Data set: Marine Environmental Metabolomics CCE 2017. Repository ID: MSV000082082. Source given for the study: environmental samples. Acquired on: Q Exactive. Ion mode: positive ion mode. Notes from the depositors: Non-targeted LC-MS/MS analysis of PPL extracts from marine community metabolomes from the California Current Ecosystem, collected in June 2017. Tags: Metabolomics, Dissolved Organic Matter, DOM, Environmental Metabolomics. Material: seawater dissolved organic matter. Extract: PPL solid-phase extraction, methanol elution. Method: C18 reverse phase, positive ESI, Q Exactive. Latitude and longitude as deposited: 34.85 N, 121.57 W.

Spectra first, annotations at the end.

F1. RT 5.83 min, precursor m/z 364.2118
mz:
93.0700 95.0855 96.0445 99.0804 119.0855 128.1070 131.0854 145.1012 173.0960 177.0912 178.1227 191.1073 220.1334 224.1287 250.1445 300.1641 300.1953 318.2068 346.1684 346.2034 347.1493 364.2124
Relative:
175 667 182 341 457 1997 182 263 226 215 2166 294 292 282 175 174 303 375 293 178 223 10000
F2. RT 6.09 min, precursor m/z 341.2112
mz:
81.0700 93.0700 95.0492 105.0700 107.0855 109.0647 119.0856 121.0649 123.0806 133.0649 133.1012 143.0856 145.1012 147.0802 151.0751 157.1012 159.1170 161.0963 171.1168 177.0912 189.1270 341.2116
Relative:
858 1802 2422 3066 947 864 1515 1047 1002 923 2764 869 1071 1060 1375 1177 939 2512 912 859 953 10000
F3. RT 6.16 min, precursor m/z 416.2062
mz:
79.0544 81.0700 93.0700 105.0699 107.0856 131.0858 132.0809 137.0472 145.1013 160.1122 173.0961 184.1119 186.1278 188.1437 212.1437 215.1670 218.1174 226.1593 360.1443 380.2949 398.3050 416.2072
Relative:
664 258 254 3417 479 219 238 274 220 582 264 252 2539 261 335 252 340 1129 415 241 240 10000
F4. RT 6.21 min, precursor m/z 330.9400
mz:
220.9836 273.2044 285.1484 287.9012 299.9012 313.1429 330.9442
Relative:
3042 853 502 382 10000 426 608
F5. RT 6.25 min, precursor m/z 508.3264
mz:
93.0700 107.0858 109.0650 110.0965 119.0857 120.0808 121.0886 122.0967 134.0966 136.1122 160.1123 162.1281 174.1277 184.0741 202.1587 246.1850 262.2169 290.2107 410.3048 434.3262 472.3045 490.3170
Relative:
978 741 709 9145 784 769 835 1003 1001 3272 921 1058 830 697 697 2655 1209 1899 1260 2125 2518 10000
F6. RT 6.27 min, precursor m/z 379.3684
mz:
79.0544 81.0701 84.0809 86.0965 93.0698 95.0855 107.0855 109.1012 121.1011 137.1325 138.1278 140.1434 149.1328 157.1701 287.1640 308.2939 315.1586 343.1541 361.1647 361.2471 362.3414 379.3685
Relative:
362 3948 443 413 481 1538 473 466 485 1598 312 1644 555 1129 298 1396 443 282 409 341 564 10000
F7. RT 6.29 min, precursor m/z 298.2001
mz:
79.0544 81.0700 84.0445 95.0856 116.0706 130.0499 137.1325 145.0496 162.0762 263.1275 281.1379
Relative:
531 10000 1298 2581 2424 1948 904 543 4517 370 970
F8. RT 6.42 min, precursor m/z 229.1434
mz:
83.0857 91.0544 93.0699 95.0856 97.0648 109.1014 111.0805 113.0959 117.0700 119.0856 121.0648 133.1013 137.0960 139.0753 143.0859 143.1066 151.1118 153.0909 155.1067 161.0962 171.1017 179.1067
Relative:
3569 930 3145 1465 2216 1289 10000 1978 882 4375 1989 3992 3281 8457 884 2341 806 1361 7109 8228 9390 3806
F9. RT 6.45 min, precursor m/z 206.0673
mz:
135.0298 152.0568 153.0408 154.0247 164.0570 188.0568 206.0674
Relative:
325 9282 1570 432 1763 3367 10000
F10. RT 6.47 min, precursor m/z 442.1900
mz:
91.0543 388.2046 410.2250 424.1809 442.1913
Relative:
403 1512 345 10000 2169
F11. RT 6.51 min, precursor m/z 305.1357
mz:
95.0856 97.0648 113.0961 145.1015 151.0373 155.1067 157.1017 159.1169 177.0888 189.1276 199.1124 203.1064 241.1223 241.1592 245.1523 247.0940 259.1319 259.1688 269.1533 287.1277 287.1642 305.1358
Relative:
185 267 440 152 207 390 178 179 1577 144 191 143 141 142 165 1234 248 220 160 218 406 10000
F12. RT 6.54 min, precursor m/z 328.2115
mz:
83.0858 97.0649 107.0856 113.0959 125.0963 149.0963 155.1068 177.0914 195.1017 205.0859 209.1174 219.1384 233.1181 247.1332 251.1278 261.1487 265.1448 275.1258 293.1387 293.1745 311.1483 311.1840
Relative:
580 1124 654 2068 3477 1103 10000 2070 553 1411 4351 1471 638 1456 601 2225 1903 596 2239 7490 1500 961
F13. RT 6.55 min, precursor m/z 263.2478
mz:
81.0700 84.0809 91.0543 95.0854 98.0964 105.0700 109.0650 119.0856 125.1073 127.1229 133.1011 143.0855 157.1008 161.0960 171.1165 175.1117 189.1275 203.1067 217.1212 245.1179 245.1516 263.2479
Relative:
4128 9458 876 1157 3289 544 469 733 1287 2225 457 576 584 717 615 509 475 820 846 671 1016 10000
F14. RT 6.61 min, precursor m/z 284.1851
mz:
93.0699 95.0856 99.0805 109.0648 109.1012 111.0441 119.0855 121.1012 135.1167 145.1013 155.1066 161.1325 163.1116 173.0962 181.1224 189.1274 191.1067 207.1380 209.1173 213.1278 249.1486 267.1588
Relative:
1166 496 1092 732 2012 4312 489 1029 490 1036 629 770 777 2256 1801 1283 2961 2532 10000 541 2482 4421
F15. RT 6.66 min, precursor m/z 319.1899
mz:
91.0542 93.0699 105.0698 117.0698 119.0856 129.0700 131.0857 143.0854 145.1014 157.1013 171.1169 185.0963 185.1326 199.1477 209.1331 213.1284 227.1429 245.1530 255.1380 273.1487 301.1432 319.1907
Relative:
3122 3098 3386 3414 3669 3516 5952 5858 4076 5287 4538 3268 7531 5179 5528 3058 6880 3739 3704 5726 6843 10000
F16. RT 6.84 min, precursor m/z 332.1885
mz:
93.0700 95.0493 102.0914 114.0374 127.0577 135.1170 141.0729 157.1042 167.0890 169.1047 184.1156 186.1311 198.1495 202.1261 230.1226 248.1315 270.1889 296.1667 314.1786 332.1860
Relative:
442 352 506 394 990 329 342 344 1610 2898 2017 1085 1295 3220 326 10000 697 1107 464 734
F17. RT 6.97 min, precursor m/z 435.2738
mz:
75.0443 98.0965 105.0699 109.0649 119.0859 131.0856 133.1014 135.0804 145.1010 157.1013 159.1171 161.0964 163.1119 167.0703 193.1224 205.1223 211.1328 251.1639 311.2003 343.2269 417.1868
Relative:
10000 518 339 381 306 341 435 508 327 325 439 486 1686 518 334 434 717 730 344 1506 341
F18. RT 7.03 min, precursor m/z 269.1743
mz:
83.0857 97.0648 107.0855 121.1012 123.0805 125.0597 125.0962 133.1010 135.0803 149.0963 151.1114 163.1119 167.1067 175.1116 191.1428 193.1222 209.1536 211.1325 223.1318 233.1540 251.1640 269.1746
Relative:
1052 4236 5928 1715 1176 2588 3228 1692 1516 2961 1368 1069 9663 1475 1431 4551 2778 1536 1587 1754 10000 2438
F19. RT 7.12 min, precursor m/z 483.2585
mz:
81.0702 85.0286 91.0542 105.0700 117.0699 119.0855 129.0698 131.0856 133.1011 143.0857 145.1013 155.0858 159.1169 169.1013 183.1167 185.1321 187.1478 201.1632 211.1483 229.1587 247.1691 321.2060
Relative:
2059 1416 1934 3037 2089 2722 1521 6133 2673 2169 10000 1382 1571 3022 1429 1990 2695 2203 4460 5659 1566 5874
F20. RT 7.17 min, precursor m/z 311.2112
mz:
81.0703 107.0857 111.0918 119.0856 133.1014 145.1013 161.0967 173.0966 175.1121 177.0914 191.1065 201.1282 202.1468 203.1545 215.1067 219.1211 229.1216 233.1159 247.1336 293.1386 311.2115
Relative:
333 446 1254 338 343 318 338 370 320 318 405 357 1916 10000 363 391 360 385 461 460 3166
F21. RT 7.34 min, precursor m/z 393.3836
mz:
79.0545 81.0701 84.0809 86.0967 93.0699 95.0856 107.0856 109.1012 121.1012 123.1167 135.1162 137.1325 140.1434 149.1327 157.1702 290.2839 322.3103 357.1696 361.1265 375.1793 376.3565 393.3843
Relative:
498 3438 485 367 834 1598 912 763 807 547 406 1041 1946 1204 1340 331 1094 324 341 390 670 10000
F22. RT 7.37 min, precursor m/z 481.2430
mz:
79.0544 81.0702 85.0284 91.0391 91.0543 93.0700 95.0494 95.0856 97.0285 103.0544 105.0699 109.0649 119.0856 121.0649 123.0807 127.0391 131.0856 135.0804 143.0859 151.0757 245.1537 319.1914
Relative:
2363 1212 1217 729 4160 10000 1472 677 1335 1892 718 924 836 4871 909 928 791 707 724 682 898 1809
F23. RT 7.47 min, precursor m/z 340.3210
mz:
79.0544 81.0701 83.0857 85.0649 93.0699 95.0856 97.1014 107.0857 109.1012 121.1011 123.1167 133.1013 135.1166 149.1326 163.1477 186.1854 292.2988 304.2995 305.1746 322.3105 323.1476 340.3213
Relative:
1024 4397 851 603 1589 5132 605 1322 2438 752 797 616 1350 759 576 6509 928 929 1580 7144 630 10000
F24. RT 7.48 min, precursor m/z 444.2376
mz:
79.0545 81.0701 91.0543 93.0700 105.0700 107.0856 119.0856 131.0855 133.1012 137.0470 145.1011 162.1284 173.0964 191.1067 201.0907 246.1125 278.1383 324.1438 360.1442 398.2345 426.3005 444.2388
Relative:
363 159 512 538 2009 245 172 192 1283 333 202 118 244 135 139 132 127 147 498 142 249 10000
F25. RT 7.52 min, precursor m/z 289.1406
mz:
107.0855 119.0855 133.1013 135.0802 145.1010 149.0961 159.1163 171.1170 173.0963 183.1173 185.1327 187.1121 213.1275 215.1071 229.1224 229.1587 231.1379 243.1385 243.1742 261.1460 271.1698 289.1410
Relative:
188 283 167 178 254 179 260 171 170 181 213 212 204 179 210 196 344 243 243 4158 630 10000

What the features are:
F1 (364.2118): C20H30NO5+ fits the precursor and fragments; [M+H]+ of C20H29NO5. Structure not assigned.
Peaks:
- 93.0700 C7H9+
- 95.0855 C7H11+
- 96.0445 C5H6NO+
- 99.0804 C6H11O+
- 119.0855 C9H11+
- 128.1070 C7H14NO+
- 131.0854 C10H11+
- 173.0960 C12H13O+
- 177.0912 C11H13O2+
- 178.1227 C11H16NO+
- 191.1073 C12H15O2+
- 220.1334 C13H18NO2+
- 224.1287 C12H18NO3+
- 250.1445 C14H20NO3+
- 300.1953 C19H26NO2+ (CH2O2 + H2O lost)
- 318.2068 C19H28NO3+ (CH2O2 lost)
- 364.2124 precursor
F2 (341.2112): Ion formula C22H29O3+; adduct and structure open.
Peaks:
- 81.0700 C6H9+
- 93.0700 C7H9+
- 95.0492 C6H7O+
- 105.0700 C8H9+
- 107.0855 C8H11+
- 109.0647 C7H9O+
- 119.0856 C9H11+
- 121.0649 C8H9O+
- 123.0806 C8H11O+
- 133.0649 C9H9O+
- 143.0856 C11H11+
- 147.0802 C10H11O+
- 151.0751 C9H11O2+
- 157.1012 C12H13+
- 159.1170 C12H15+
- 161.0963 C11H13O+
- 171.1168 C13H15+
- 177.0912 C11H13O2+
- 189.1270 C13H17O+
- 341.2116 precursor
F3 (416.2062): C23H30NO6+; most likely C23H29NO6 as [M+H]+. No structure assigned. Estimated probability 0.82.
Peaks:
- 79.0544 C6H7+
- 81.0700 C6H9+
- 93.0700 C7H9+
- 105.0699 C8H9+
- 107.0856 C8H11+
- 131.0858 C10H11+
- 132.0809 C9H10N+
- 160.1122 C11H14N+
- 173.0961 C12H13O+
- 184.1119 C13H14N+
- 186.1278 C13H16N+
- 188.1437 C13H18N+
- 212.1437 C15H18N+
- 218.1174 C13H16NO2+
- 226.1593 C16H20N+
- 360.1443 C19H22NO6+ (C4H8 lost)
- 416.2072 precursor
Candidates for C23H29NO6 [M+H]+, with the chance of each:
- Protostemotinine, COC1=C(C)C(=O)OC12C(=O)C(C)=C1CCCCN3C(C4CC(C)C(=O)O4)CCC132 8%
- COCCC=CC12C3CC4C5C(C)C(=C6OC(=O)C(C)=C6OC)OC5(O3)C1CCN42 5%
- none of these 87%
F4 (330.9400): No confident match or formula.
F5 (508.3264): Ion formula C28H46NO7+; adduct and structure open. Estimated probability 0.99.
Peaks:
- 93.0700 C7H9+
- 107.0858 C8H11+
- 109.0650 C7H9O+
- 110.0965 C7H12N+
- 119.0857 C9H11+
- 120.0808 C8H10N+
- 122.0967 C8H12N+
- 134.0966 C9H12N+
- 136.1122 C9H14N+
- 160.1123 C11H14N+
- 162.1281 C11H16N+
- 174.1277 C12H16N+
- 202.1587 C14H20N+
- 246.1850 C16H24NO+
- 262.2169 C17H28NO+
- 290.2107 C18H28NO2+
- 410.3048 C27H40NO2+ (CH6O5 lost)
- 434.3262 C26H44NO4+ (C2H2O3 lost)
- 472.3045 C28H42NO5+ (2 H2O lost)
- 490.3170 C28H44NO6+ (H2O lost)
F6 (379.3684): C24H47N2O+; most likely C24H46N2O as [M+H]+. No structure assigned. Estimated probability 0.77.
Peaks:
- 79.0544 C6H7+
- 81.0701 C6H9+
- 84.0809 C5H10N+
- 86.0965 C5H12N+
- 93.0698 C7H9+
- 95.0855 C7H11+
- 107.0855 C8H11+
- 109.1012 C8H13+
- 121.1011 C9H13+
- 137.1325 C10H17+
- 138.1278 C9H16N+
- 140.1434 C9H18N+
- 149.1328 C11H17+
- 157.1701 C9H21N2+
- 308.2939 C20H38NO+ (C4H9N lost)
- 362.3414 C24H44NO+ (NH3 lost)
- 379.3685 precursor
F7 (298.2001): C16H28NO4+; most likely C16H27NO4 as [M+H]+. No structure assigned. Class: Carboxylic acids and derivatives. Estimated probability 0.98.
Peaks:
- 79.0544 C6H7+
- 81.0700 C6H9+
- 84.0445 C4H6NO+
- 95.0856 C7H11+
- 116.0706 C5H10NO2+
- 130.0499 C5H8NO3+
- 137.1325 C10H17+
- 145.0496 C6H9O4+
- 162.0762 C6H12NO4+
Candidates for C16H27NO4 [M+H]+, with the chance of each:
- COC(=O)CCC(NCC=C(C)CCC=C(C)C)C(=O)O (in silico) 16%
- none of these 84%
F8 (229.1434): C12H21O4+; most likely C12H20O4 as [M+H]+. No structure assigned. Estimated probability 0.90.
Peaks:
- 83.0857 C6H11+
- 91.0544 C7H7+
- 93.0699 C7H9+
- 95.0856 C7H11+
- 97.0648 C6H9O+
- 109.1014 C8H13+
- 111.0805 C7H11O+
- 113.0959 C7H13O+
- 117.0700 C9H9+
- 119.0856 C9H11+
- 121.0648 C8H9O+
- 137.0960 C9H13O+ (C3H8O3 lost)
- 139.0753 C8H11O2+ (C4H10O2 lost)
- 143.0859 C11H11+ (CH10O4 lost)
- 143.1066 C8H15O2+ (C4H6O2 lost)
- 151.1118 C10H15O+ (C2H6O3 lost)
- 153.0909 C9H13O2+ (C3H8O2 lost)
- 155.1067 C9H15O2+ (C3H6O2 lost)
- 161.0962 C11H13O+ (CH8O3 lost)
- 171.1017 C9H15O3+ (C3H6O lost)
- 179.1067 C11H15O2+ (CH6O2 lost)
F9 (206.0673): Ion formula C8H8N5O2+; adduct and structure open. Class: Imidazopyrimidines. Estimated probability 1.00.
Peaks:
- 152.0568 C5H6N5O+ (C3H2O lost)
- 153.0408 C5H5N4O2+ (C3H3N lost)
- 164.0570 C6H6N5O+ (C2H2O lost)
- 188.0568 C8H6N5O+ (H2O lost)
- 206.0674 precursor
F10 (442.1900): No confident match or formula.
F11 (305.1357): C15H22NaO5+; most likely C15H22O5 as [M+Na]+. No structure assigned. Estimated probability 0.91.
Peaks:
- 95.0856 C7H11+
- 97.0648 C6H9O+
- 113.0961 C7H13O+
- 151.0373 C6H8NaO3+
- 155.1067 C9H15O2+
- 157.1017 C12H13+
- 159.1169 C12H15+
- 177.0888 C9H14NaO2+
- 189.1276 C13H17O+
- 199.1124 C14H15O+
- 203.1064 C13H15O2+
- 247.0940 C12H16NaO4+ (C3H6O lost)
- 305.1358 precursor
F12 (328.2115): C17H30NO5+; most likely C17H26O5 as [M+NH4]+. No structure assigned.
Peaks:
- 83.0858 C6H11+
- 97.0649 C6H9O+
- 107.0856 C8H11+
- 113.0959 C7H13O+
- 125.0963 C8H13O+
- 149.0963 C10H13O+
- 155.1068 C9H15O2+
- 177.0914 C11H13O2+
- 195.1017 C11H15O3+
- 209.1174 C12H17O3+
- 219.1384 C14H19O2+
- 233.1181 C14H17O3+ (C3H13NO2 lost)
- 247.1332 C15H19O3+ (C2H11NO2 lost)
- 251.1278 C14H19O4+ (C3H11NO lost)
- 261.1487 C16H21O3+ (CH9NO2 lost)
- 293.1745 C17H25O4+ (H2O + NH3 lost)
F13 (263.2478): Ion formula C17H31N2+; adduct and structure open.
Peaks:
- 81.0700 C6H9+
- 84.0809 C5H10N+
- 91.0543 C7H7+
- 95.0854 C7H11+
- 98.0964 C6H12N+
- 105.0700 C8H9+
- 119.0856 C9H11+
- 125.1073 C7H13N2+
- 127.1229 C7H15N2+
- 143.0855 C11H11+
- 263.2479 precursor
F14 (284.1851): C15H26NO4+; most likely C15H22O4 as [M+NH4]+. No structure assigned.
Peaks:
- 93.0699 C7H9+
- 95.0856 C7H11+
- 99.0805 C6H11O+
- 109.0648 C7H9O+
- 109.1012 C8H13+
- 111.0441 C6H7O2+
- 119.0855 C9H11+
- 121.1012 C9H13+
- 135.1167 C10H15+
- 155.1066 C9H15O2+
- 161.1325 C12H17+
- 163.1116 C11H15O+
- 173.0962 C12H13O+
- 181.1224 C11H17O2+
- 189.1274 C13H17O+ (C2H9NO3 lost)
- 191.1067 C12H15O2+ (C3H11NO2 lost)
- 207.1380 C13H19O2+ (C2H7NO2 lost)
- 209.1173 C12H17O3+ (C3H9NO lost)
- 213.1278 C15H17O+ (H9NO3 lost)
- 249.1486 C15H21O3+ (H2O + NH3 lost)
- 267.1588 C15H23O4+ (NH3 lost)
F15 (319.1899): Ion formula C19H27O4+; adduct and structure open. Estimated probability 1.00.
Peaks:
- 91.0542 C7H7+
- 93.0699 C7H9+
- 105.0698 C8H9+
- 117.0698 C9H9+
- 119.0856 C9H11+
- 129.0700 C10H9+
- 131.0857 C10H11+
- 143.0854 C11H11+
- 157.1013 C12H13+
- 171.1169 C13H15+
- 185.0963 C13H13O+
- 185.1326 C14H17+
- 199.1477 C15H19+
- 209.1331 C16H17+
- 213.1284 C15H17O+
- 227.1429 C16H19O+ (C3H8O3 lost)
- 245.1530 C16H21O2+ (C3H6O2 lost)
- 255.1380 C17H19O2+ (C2H8O2 lost)
- 273.1487 C17H21O3+ (C2H6O lost)
- 319.1907 precursor
F16 (332.1885): C16H30NO4S+; most likely C16H29NO4S as [M+H]+. No structure assigned. Estimated probability 0.91.
Peaks:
- 93.0700 C7H9+
- 102.0914 C5H12NO+
- 127.0577 C7H11S+
- 167.0890 C10H15S+
- 169.1047 C10H17S+
- 184.1156 C10H18NS+
- 186.1311 C10H20NS+
- 198.1495 C11H20NO2+
- 202.1261 C10H20NOS+
- 248.1315 C11H22NO3S+ (C5H8O lost)
- 270.1889 C15H28NOS+ (CH2O3 lost)
- 314.1786 C16H28NO3S+ (H2O lost)
- 332.1860 precursor
F17 (435.2738): Ion formula C25H39O6+; adduct and structure open. Estimated probability 0.94.
Peaks:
- 75.0443 C3H7O2+
- 135.0804 C9H11O+
- 159.1171 C12H15+
- 161.0964 C11H13O+
- 163.1119 C11H15O+
- 167.0703 C9H11O3+
- 205.1223 C13H17O2+
- 211.1328 C12H19O3+
- 251.1639 C15H23O3+
- 343.2269 C22H31O3+ (C3H8O3 lost)
F18 (269.1743): Ion formula C15H25O4+; adduct and structure open.
Peaks:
- 83.0857 C6H11+
- 97.0648 C6H9O+
- 107.0855 C8H11+
- 121.1012 C9H13+
- 123.0805 C8H11O+
- 125.0597 C7H9O2+
- 125.0962 C8H13O+
- 135.0803 C9H11O+
- 149.0963 C10H13O+
- 151.1114 C10H15O+
- 163.1119 C11H15O+
- 167.1067 C10H15O2+
- 175.1116 C12H15O+ (C3H10O3 lost)
- 191.1428 C13H19O+ (C2H6O3 lost)
- 193.1222 C12H17O2+ (C3H8O2 lost)
- 209.1536 C13H21O2+ (C2H4O2 lost)
- 211.1325 C12H19O3+ (C3H6O lost)
- 233.1540 C15H21O2+ (2 H2O lost)
- 251.1640 C15H23O3+ (H2O lost)
- 269.1746 precursor
F19 (483.2585): Ion formula C25H39O9+; adduct and structure open. Estimated probability 0.98.
Peaks:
- 81.0702 C6H9+
- 85.0286 C4H5O2+
- 91.0542 C7H7+
- 105.0700 C8H9+
- 117.0699 C9H9+
- 119.0855 C9H11+
- 129.0698 C10H9+
- 131.0856 C10H11+
- 143.0857 C11H11+
- 155.0858 C12H11+
- 159.1169 C12H15+
- 169.1013 C13H13+
- 183.1167 C14H15+
- 185.1321 C14H17+
- 187.1478 C14H19+
- 201.1632 C15H21+
- 211.1483 C16H19+
- 229.1587 C16H21O+
- 247.1691 C16H23O2+
- 321.2060 C19H29O4+
F20 (311.2112): Ion formula C20H27N2O+; adduct and structure open. Estimated probability 0.94.
Peaks:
- 107.0857 C8H11+
- 111.0918 C6H11N2+
- 202.1468 C13H18N2+•
- 203.1545 C13H19N2+
- 311.2115 precursor
F21 (393.3836): C25H49N2O+; most likely C25H48N2O as [M+H]+. No structure assigned.
Peaks:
- 79.0545 C6H7+
- 81.0701 C6H9+
- 84.0809 C5H10N+
- 86.0967 C5H12N+
- 93.0699 C7H9+
- 95.0856 C7H11+
- 107.0856 C8H11+
- 109.1012 C8H13+
- 121.1012 C9H13+
- 123.1167 C9H15+
- 135.1162 C10H15+
- 137.1325 C10H17+
- 140.1434 C9H18N+
- 149.1327 C11H17+
- 157.1702 C9H21N2+
- 290.2839 C20H36N+
- 322.3103 C21H40NO+ (C4H9N lost)
- 376.3565 C25H46NO+ (NH3 lost)
- 393.3843 precursor
F22 (481.2430): Ion formula C25H37O9+; adduct and structure open. Estimated probability 0.93.
Peaks:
- 79.0544 C6H7+
- 81.0702 C6H9+
- 85.0284 C4H5O2+
- 91.0391 C3H7O3+
- 91.0543 C7H7+
- 93.0700 C7H9+
- 95.0494 C6H7O+
- 95.0856 C7H11+
- 97.0285 C5H5O2+
- 103.0544 C8H7+
- 105.0699 C8H9+
- 109.0649 C7H9O+
- 119.0856 C9H11+
- 121.0649 C8H9O+
- 123.0807 C8H11O+
- 127.0391 C6H7O3+
- 131.0856 C10H11+
- 135.0804 C9H11O+
- 143.0859 C11H11+
- 151.0757 C9H11O2+
- 245.1537 C16H21O2+
- 319.1914 C19H27O4+
F23 (340.3210): Best ion formula, uncertain: C21H42NO2+. Estimated probability 0.79.
Peaks:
- 79.0544 C6H7+
- 81.0701 C6H9+
- 83.0857 C6H11+
- 85.0649 C5H9O+
- 93.0699 C7H9+
- 95.0856 C7H11+
- 97.1014 C7H13+
- 107.0857 C8H11+
- 109.1012 C8H13+
- 121.1011 C9H13+
- 123.1167 C9H15+
- 135.1166 C10H15+
- 149.1326 C11H17+
- 163.1477 C12H19+
- 186.1854 C11H24NO+
- 292.2988 C20H38N+ (CH4O2 lost)
- 304.2995 C21H38N+ (2 H2O lost)
- 322.3105 C21H40NO+ (H2O lost)
- 340.3213 precursor
F24 (444.2376): C25H34NO6+; most likely C25H33NO6 as [M+H]+. No structure assigned.
Peaks:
- 79.0545 C6H7+
- 81.0701 C6H9+
- 91.0543 C7H7+
- 93.0700 C7H9+
- 105.0700 C8H9+
- 107.0856 C8H11+
- 119.0856 C9H11+
- 131.0855 C10H11+
- 137.0470 C7H7NO2+•
- 162.1284 C11H16N+
- 173.0964 C12H13O+
- 191.1067 C12H15O2+
- 201.0907 C13H13O2+
- 246.1125 C14H16NO3+
- 278.1383 C15H20NO4+
- 324.1438 C16H22NO6+
- 360.1442 C19H22NO6+ (C6H12 lost)
- 444.2388 precursor
F25 (289.1406): C15H22NaO4+; most likely C15H22O4 as [M+Na]+. No structure assigned. Another ion of the same compound would help confirm this. Estimated probability 0.91.
Peaks:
- 107.0855 C8H11+
- 119.0855 C9H11+
- 135.0802 C9H11O+
- 149.0961 C10H13O+
- 159.1163 C12H15+
- 171.1170 C13H15+
- 173.0963 C12H13O+
- 183.1173 C14H15+
- 185.1327 C14H17+
- 187.1121 C13H15O+
- 213.1275 C15H17O+ (H5NaO3 lost)
- 215.1071 C14H15O2+ (CH7NaO2 lost)
- 229.1224 C15H17O2+ (H5NaO2 lost)
- 231.1379 C15H19O2+ (H3NaO2 lost)
- 261.1460 C14H22NaO3+ (CO lost)
- 289.1410 precursor
